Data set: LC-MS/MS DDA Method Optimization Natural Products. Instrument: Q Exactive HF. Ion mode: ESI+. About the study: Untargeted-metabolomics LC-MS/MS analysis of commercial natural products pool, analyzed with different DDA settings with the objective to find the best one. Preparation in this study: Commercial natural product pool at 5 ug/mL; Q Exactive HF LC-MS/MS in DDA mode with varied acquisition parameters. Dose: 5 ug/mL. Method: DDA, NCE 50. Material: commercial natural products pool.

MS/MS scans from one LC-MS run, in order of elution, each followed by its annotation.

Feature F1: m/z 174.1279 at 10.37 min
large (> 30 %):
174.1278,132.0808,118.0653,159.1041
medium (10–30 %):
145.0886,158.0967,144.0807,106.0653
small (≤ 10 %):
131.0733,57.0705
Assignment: [M+H]+, C12H15N, c12ccccc1C(C)=CC(C)(C)N2, 2,2,4-Trimethyl-1,2-dihydroquinoline [level 2]. Belongs to Organoheterocyclic compounds > Quinolines and derivatives.
Assigned peaks: 57.0705 = C4H9+ loss of C8H7N | 106.0653 = C7H8N+ loss of C5H8 | 118.0653 = C8H8N+ loss of C4H8 | 132.0808 = C9H10N+ loss of C3H6 | 144.0807 = C10H10N+ loss of C2H6 | 145.0886 = C10H11N+• | 158.0967 = C11H12N+ loss of CH4 | 159.1041 = C11H13N+• | 174.1278 = C12H16N+ precursor

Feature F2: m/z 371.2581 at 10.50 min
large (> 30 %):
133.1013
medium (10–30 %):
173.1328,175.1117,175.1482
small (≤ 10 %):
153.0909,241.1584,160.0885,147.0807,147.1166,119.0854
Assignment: The ion is C24H35O3+. (p = 0.99).
Assigned peaks: 133.1013 = C10H13+ | 147.0807 = C10H11O+ | 147.1166 = C11H15+ | 153.0909 = C9H13O2+ | 173.1328 = C13H17+ loss of C11H18O3 | 175.1117 = C12H15O+ loss of C12H20O2 | 175.1482 = C13H19+ loss of C11H16O3 | 241.1584 = C17H21O+ loss of C7H14O2
Possible structures for C24H34O3 [M+H]+ (probability): 15% CCCC(=O)OC(=O)C=C(C)C=CC=C(C)C=CC1=C(C)CCCC1(C)C | 85% not listed

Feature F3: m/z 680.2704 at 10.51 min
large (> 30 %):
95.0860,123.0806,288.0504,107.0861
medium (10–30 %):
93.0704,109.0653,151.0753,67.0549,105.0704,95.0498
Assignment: The ion is C36H42NO12+. (p = 0.92).
Assigned peaks: 67.0549 = C5H7+ | 93.0704 = C7H9+ | 95.0498 = C6H7O+ | 95.0860 = C7H11+ | 105.0704 = C8H9+ | 107.0861 = C8H11+ | 109.0653 = C7H9O+ | 123.0806 = C8H11O+ | 151.0753 = C9H11O2+ | 288.0504 = C14H10NO6+

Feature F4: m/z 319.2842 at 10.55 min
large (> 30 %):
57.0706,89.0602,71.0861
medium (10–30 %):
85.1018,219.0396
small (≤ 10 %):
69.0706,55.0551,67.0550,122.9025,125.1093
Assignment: C18H38O4, seen as [M+H]+. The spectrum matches Triethylene Glycol Monododecyl Ether, CCCCCCCCCCCCOCCOCCOCCO (MSI level 2). Chain, branch and double-bond positions are not determined.
Assigned peaks: 57.0706 = C4H9+ | 69.0706 = C5H9+ | 71.0861 = C5H11+ | 85.1018 = C6H13+

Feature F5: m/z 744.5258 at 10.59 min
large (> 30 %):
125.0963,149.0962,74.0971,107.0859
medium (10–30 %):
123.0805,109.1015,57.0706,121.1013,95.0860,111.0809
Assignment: The ion is C40H74NO11+. (p = 0.97).
Assigned peaks: 57.0706 = C4H9+ | 95.0860 = C7H11+ | 107.0859 = C8H11+ | 109.1015 = C8H13+ | 111.0809 = C7H11O+ | 121.1013 = C9H13+ | 123.0805 = C8H11O+ | 125.0963 = C8H13O+ | 149.0962 = C10H13O+

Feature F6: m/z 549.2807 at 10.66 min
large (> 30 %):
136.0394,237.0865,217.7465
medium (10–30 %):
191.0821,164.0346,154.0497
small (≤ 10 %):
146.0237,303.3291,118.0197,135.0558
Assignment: Antimycin A, CCCCCCC1C(=O)OC(C)C(NC(=O)c2cccc(NC=O)c2O)C(=O)OC(C)C1OC(=O)CC(C)C or a close isomer (C28H40N2O9, [M+H]+). Likely class: Benzene and substituted derivatives. (p = 0.93).
Assigned peaks: 135.0558 = C7H7N2O+ | 136.0394 = C7H6NO2+ | 154.0497 = C7H8NO3+ | 164.0346 = C8H6NO3+ | 191.0821 = C10H11N2O2+ | 237.0865 = C11H13N2O4+
Possible structures for C28H40N2O9 [M+H]+ (probability): 26% Antimycin A, CCCCCCC1C(=O)OC(C)C(NC(=O)c2cccc(NC=O)c2O)C(=O)OC(C)C1OC(=O)CC(C)C | 7% Antimycin A1a, CCCCCCC1C(=O)OC(C)C(NC(=O)c2cccc(NC=O)c2O)C(=O)OC(C)C1OC(=O)C(C)CC | 4% CCCCCCC1C(=O)OC(C)C(NC(=O)c2cccc(NC=O)c2O)C(=O)OC(C)C1CC(C)CC(=O)O | 3% CCCCCCC(=O)OC1C(C)OC(=O)C(NC(=O)c2cccc(NC=O)c2O)C(C)OC(=O)C1CCCC | 60% not listed

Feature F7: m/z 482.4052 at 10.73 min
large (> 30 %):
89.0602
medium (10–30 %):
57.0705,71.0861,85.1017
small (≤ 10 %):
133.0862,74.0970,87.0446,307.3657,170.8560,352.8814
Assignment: Ion C25H56NO7+, likely [M+NH4]+ of C25H52O7; structure open. Likely class: Organooxygen compounds. (p = 0.94).
Assigned peaks: 57.0705 = C4H9+ | 71.0861 = C5H11+ | 85.1017 = C6H13+
Possible structures for C25H52O7 [M+NH4]+ (probability): 30% CCCCCCCCCCCCCOCCOCCOCCOCCOCCOCCO | 11% CC(C)CCCCCCCCCCOCCOCCOCCOCCOCCOCCO | 59% not listed

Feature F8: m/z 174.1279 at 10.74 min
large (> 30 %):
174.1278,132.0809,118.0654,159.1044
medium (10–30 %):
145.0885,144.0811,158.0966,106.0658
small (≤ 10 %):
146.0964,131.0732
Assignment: C12H15N, seen as [M+H]+. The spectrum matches 2,2,4-Trimethyl-1,2-dihydroquinoline, CC1=CC(C)(C)Nc2ccccc21 (MSI level 2). Belongs to Quinolines and derivatives.
Assigned peaks: 106.0658 = C7H8N+ loss of C5H8 | 118.0654 = C8H8N+ loss of C4H8 | 132.0809 = C9H10N+ loss of C3H6 | 144.0811 = C10H10N+ loss of C2H6 | 145.0885 = C10H11N+• | 146.0964 = C10H12N+ loss of C2H4 | 158.0966 = C11H12N+ loss of CH4 | 159.1044 = C11H13N+• | 174.1278 = C12H16N+ precursor
